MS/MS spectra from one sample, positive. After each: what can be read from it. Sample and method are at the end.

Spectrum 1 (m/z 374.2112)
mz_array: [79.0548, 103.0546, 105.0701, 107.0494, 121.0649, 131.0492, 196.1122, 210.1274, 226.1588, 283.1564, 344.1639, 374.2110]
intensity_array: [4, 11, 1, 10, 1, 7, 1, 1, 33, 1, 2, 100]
ann: ["C6H7+", "C8H7+", null, "C7H7O+", null, "C9H7O+", null, null, "C16H20N+", null, null, "C25H28NO2+ precursor"]
Best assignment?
The ion is C25H28NO2+. Elutes at 229 s.

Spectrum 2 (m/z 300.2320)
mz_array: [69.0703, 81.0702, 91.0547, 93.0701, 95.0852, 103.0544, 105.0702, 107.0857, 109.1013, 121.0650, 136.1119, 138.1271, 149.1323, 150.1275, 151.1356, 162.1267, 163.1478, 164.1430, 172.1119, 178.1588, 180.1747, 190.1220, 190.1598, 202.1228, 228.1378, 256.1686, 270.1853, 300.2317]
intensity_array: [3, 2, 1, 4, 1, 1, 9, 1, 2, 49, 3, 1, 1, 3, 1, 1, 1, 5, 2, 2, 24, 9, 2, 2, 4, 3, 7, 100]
ann: ["C5H9+", "C6H9+", null, "C7H9+", null, null, "C8H9+", null, "C8H13+", "C8H9O+", "C9H14N+", null, null, "C10H16N+", null, null, null, "C11H18N+", null, "C12H20N+", "C12H22N+", null, "C13H20N+", null, null, null, "C18H24NO+ (loss of C2H6)", "C20H30NO+ precursor"]
Best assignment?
The ion is C20H30NO+. Elutes at 229 s.

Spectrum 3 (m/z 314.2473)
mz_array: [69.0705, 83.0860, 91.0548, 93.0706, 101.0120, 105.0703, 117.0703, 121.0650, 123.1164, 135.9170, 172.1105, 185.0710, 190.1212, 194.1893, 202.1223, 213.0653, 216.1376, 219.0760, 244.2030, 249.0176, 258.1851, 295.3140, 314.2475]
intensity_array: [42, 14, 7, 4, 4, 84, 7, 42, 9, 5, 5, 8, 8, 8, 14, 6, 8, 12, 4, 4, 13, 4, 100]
ann: ["C5H9+", "C6H11+", "C7H7+", "C7H9+", null, "C8H9+", "C9H9+", "C8H9O+", "C9H15+", null, null, null, null, null, "C13H16NO+", null, null, null, null, null, "C17H24NO+ (loss of C4H8)", null, "C21H32NO+ precursor"]
What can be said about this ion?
The ion is C21H32NO+. Elutes at 229 s.

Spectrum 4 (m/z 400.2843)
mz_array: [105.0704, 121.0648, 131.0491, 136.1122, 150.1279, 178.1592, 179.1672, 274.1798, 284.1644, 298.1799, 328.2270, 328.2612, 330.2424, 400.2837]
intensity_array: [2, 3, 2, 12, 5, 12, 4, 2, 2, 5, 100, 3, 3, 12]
ann: [null, null, null, "C9H14N+", "C10H16N+", "C12H20N+", null, null, null, null, "C21H30NO2+ (loss of C4H8O)", null, null, "C25H38NO3+ precursor"]
Annotation?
The ion is C25H38NO3+. Elutes at 232 s.

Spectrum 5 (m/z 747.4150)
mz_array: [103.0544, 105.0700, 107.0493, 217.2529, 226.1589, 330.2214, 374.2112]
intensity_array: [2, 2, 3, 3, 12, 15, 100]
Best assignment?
Unknown. Elutes at 232 s.

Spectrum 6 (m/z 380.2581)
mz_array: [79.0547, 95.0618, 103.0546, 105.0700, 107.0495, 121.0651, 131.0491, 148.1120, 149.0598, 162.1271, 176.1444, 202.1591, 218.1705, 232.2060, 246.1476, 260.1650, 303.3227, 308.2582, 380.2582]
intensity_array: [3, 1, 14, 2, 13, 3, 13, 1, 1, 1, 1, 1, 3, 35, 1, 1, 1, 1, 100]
ann: ["C6H7+", null, "C8H7+", "C8H9+", "C7H7O+", "C8H9O+", "C9H7O+", null, "C9H9O2+", null, null, "C14H20N+", null, "C16H26N+", null, null, null, null, "C25H34NO2+ precursor"]
What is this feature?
The ion is C25H34NO2+. Elutes at 233 s.

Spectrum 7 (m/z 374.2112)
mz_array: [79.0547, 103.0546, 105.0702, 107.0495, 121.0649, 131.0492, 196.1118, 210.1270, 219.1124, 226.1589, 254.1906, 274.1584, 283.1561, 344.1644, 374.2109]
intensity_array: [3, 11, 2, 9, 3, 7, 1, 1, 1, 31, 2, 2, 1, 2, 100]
ann: ["C6H7+", "C8H7+", "C8H9+", "C7H7O+", "C8H9O+", "C9H7O+", null, null, null, "C16H20N+", "C18H24N+", null, null, "C23H22NO2+ (loss of C2H6)", "C25H28NO2+ precursor"]
Which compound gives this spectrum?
The ion is C25H28NO2+. Elutes at 234 s.

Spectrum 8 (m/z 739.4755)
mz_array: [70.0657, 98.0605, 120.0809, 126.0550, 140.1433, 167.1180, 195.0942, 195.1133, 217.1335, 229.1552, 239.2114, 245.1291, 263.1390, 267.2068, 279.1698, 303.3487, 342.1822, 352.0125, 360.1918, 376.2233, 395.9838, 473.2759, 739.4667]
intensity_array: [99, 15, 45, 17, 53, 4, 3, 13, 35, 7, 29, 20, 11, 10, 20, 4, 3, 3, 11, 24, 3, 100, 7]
ann: ["C4H8N+", "C5H8NO+", "C8H10N+", "C6H8NO2+", "C9H18N+", "C9H15N2O+", null, "C10H15N2O2+", "C13H17N2O+", "C11H21N2O3+", null, "C14H17N2O2+", "C14H19N2O3+", "C15H27N2O2+", "C13H21N5O2+•", null, null, null, null, "C20H30N3O4+", null, "C25H37N4O5+", null]
What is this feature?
C40H63N6O7+; most likely C40H62N6O7 as [M+H]+. No structure assigned. Likely class: Polypeptides. Elutes at 235 s.

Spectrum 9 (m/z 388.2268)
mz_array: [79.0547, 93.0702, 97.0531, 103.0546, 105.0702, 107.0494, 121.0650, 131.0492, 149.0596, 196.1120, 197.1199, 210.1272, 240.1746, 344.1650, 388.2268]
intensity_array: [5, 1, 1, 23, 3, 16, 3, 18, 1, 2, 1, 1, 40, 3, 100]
ann: ["C6H7+", null, null, "C8H7+", "C8H9+", "C7H7O+", "C8H9O+", "C9H7O+", null, "C14H14N+", null, null, "C17H22N+", "C23H22NO2+ (loss of C3H8)", "C26H30NO2+ precursor"]
Which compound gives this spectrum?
Ion formula probably C26H30NO2+. Elutes at 236 s.

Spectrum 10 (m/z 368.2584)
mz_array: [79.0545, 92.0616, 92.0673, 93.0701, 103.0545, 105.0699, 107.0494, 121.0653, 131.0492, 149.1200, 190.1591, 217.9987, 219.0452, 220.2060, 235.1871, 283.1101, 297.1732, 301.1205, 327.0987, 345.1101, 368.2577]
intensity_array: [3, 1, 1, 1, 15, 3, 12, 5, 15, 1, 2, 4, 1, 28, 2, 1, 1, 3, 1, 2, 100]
ann: ["C6H7+", null, null, "C7H9+", "C8H7+", "C8H9+", "C7H7O+", "C8H9O+", "C9H7O+", null, "C13H20N+", null, null, "C15H26N+", null, null, null, null, null, null, "C24H34NO2+ precursor"]
Identity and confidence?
C24H34NO2+; most likely C24H33NO2 as [M+H]+. No structure assigned. Elutes at 236 s.

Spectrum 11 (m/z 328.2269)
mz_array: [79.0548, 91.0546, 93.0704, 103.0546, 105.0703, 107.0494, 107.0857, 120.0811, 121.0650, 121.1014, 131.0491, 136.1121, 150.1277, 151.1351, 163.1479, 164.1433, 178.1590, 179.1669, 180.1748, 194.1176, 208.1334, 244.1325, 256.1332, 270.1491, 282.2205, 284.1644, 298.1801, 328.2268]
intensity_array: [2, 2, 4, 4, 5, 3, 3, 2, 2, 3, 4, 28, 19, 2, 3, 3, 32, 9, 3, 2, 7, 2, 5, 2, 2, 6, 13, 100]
ann: ["C6H7+", "C7H7+", "C7H9+", "C8H7+", "C8H9+", "C7H7O+", "C8H11+", "C8H10N+", "C8H9O+", "C9H13+", "C9H7O+", "C9H14N+", "C10H16N+", null, "C12H19+", "C11H18N+", "C12H20N+", null, "C12H22N+", "C11H16NO2+", "C12H18NO2+", null, "C16H18NO2+ (loss of C5H12)", "C17H20NO2+ (loss of C4H10)", null, "C18H22NO2+ (loss of C3H8)", "C19H24NO2+ (loss of C2H6)", "C21H30NO2+ precursor"]
What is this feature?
The ion is C21H30NO2+. Elutes at 237 s.

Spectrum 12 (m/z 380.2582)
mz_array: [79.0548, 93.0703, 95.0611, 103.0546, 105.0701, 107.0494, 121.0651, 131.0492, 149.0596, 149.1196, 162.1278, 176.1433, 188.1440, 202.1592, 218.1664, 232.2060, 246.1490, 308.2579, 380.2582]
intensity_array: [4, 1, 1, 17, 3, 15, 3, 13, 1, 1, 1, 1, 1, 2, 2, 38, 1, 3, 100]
ann: ["C6H7+", null, null, "C8H7+", "C8H9+", "C7H7O+", "C8H9O+", "C9H7O+", null, null, null, null, null, "C14H20N+", null, "C16H26N+", null, null, "C25H34NO2+ precursor"]
What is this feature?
The ion is C25H34NO2+. Elutes at 238 s.

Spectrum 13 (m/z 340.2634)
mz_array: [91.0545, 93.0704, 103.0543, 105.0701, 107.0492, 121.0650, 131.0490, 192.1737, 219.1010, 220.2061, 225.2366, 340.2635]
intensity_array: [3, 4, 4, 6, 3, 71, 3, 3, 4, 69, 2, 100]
ann: ["C7H7+", "C7H9+", "C8H7+", "C8H9+", null, "C8H9O+", null, null, null, "C15H26N+", null, "C23H34NO+ precursor"]
What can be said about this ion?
C23H34NO+; most likely C23H33NO as [M+H]+. No structure assigned. Elutes at 240 s.
Chance of each structure for C23H33NO [M+H]+: Oc1ccc(CCNCCCCCCCCCc2ccccc2)cc1 (in silico): 11%; CCCCCCCN(CCc1ccccc1)CCc1ccc(O)cc1 (in silico): 3%; something else: 86%

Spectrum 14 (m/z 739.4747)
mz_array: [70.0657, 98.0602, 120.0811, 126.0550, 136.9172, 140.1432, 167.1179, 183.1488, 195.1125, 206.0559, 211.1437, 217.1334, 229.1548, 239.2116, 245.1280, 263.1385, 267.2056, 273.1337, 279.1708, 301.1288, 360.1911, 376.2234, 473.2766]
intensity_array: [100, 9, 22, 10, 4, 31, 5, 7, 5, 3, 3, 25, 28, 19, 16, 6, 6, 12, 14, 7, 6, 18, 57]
ann: ["C4H8N+", "C5H8NO+", "C8H10N+", "C6H8NO2+", null, "C9H18N+", "C9H15N2O+", "C10H19N2O+", "C10H15N2O2+", null, null, "C13H17N2O+", "C11H21N2O3+", "C14H27N2O+", "C12H15N5O+•", null, null, "C13H21O6+", "C15H23N2O3+", "C14H21O7+", null, "C20H30N3O4+", "C25H37N4O5+"]
Which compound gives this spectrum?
C40H63N6O7+; most likely C40H62N6O7 as [M+H]+. No structure assigned. Likely class: Polypeptides. Elutes at 240 s.

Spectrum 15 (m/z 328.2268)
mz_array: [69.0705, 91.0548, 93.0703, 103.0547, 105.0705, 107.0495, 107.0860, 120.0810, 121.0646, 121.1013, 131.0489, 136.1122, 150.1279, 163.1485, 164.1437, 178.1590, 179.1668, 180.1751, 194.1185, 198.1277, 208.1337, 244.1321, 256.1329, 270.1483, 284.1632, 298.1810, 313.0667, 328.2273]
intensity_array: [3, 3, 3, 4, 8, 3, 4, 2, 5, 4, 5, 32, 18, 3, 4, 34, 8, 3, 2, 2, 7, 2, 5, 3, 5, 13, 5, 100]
ann: ["C5H9+", "C7H7+", "C7H9+", "C8H7+", "C8H9+", "C7H7O+", "C8H11+", "C8H10N+", "C8H9O+", "C9H13+", "C9H7O+", "C9H14N+", "C10H16N+", "C12H19+", "C11H18N+", "C12H20N+", null, "C12H22N+", "C11H16NO2+", "C14H16N+", "C12H18NO2+", null, "C16H18NO2+ (loss of C5H12)", null, null, "C19H24NO2+ (loss of C2H6)", null, "C21H30NO2+ precursor"]
What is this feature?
C21H30NO2+; most likely C21H29NO2 as [M+H]+. No structure assigned. Elutes at 243 s.

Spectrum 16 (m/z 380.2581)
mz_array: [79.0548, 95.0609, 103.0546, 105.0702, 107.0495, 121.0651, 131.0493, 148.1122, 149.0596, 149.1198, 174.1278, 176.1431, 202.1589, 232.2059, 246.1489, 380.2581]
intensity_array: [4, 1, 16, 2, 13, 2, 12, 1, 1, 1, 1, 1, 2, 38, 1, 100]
ann: ["C6H7+", null, "C8H7+", "C8H9+", "C7H7O+", "C8H9O+", "C9H7O+", null, null, null, null, null, "C14H20N+", "C16H26N+", null, "C25H34NO2+ precursor"]
Which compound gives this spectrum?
The ion is C25H34NO2+. Elutes at 244 s.

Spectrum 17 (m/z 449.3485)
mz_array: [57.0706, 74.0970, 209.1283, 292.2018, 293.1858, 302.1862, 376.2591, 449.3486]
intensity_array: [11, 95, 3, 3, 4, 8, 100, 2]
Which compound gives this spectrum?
No annotation. Elutes at 244 s.

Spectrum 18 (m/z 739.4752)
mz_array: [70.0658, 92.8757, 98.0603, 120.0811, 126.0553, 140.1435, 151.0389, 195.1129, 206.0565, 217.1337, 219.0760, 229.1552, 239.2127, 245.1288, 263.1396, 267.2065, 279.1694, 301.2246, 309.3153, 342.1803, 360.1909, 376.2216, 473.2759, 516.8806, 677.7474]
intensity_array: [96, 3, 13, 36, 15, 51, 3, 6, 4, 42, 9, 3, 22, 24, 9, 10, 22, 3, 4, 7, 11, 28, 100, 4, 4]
ann: ["C4H8N+", null, "C5H8NO+", "C8H10N+", "C6H8NO2+", "C9H18N+", null, "C10H15N2O2+", null, "C13H17N2O+", null, null, "C14H27N2O+", "C14H17N2O2+", "C14H19N2O3+", "C15H27N2O2+", "C13H21N5O2+•", null, null, null, null, null, "C25H37N4O5+", null, null]
What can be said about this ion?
C40H63N6O7+; most likely C40H62N6O7 as [M+H]+. No structure assigned. Likely class: Polypeptides. Elutes at 246 s.

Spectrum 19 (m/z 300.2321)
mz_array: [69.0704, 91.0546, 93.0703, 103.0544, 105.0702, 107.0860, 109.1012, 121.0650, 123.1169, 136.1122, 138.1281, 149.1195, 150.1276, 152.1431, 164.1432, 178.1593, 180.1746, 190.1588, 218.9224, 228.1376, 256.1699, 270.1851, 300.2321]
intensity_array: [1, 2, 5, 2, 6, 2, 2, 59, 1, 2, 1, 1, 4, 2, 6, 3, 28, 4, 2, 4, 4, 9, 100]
ann: [null, null, "C7H9+", null, "C8H9+", null, null, "C8H9O+", null, null, null, null, "C10H16N+", null, "C11H18N+", "C12H20N+", "C12H22N+", "C13H20N+", null, null, "C17H22NO+ (loss of C3H8)", "C18H24NO+ (loss of C2H6)", "C20H30NO+ precursor"]
Best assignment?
The ion is C20H30NO+. Elutes at 251 s.

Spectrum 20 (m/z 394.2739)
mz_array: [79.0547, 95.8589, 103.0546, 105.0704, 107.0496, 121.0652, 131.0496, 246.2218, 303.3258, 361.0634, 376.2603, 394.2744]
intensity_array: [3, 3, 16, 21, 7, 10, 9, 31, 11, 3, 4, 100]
ann: ["C6H7+", null, "C8H7+", "C8H9+", "C7H7O+", "C8H9O+", "C9H7O+", "C17H28N+", null, null, null, "C26H36NO2+ precursor"]
Annotation?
The ion is C26H36NO2+. Elutes at 251 s.

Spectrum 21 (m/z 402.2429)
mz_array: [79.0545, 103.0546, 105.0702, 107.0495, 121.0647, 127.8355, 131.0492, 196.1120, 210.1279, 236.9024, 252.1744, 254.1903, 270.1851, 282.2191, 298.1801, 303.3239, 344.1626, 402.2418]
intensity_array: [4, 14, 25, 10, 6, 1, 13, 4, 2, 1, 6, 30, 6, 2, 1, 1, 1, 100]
ann: ["C6H7+", "C8H7+", "C8H9+", "C7H7O+", "C8H9O+", null, "C9H7O+", "C14H14N+", "C15H16N+", null, "C18H22N+", "C18H24N+", "C18H24NO+", null, null, null, null, "C27H32NO2+ precursor"]
Which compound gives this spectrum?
Ion formula probably C27H32NO2+. Elutes at 253 s.

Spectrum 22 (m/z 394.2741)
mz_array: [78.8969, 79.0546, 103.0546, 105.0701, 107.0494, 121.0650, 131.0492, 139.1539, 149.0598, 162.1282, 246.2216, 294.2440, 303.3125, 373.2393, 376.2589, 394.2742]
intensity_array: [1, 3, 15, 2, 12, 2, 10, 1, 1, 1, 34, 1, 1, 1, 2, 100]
ann: [null, "C6H7+", "C8H7+", "C8H9+", "C7H7O+", "C8H9O+", "C9H7O+", null, null, null, "C17H28N+", null, null, null, null, "C26H36NO2+ precursor"]
Best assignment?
The ion is C26H36NO2+. Elutes at 258 s.

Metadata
Species: Staphylococcus
Mass spectrometer: Q Exactive HF
Preparation in this study: Butanol extraction of culture supernatant; LC-MS/MS on Q Exactive HF.
Study design: Butanol-extracted peptides from bacterial culture supernatants of Staphylococcus were analysed by non-targeted LC-MS/MS. The design includes heterologous expression of an antimicrobial peptide gene cluster and knockouts of individual cluster genes, plus cultures in different media.
Medium: BHI
Dataset: Staphylococcus epidermidis antimicrobial peptides and heterologous BGC knockout
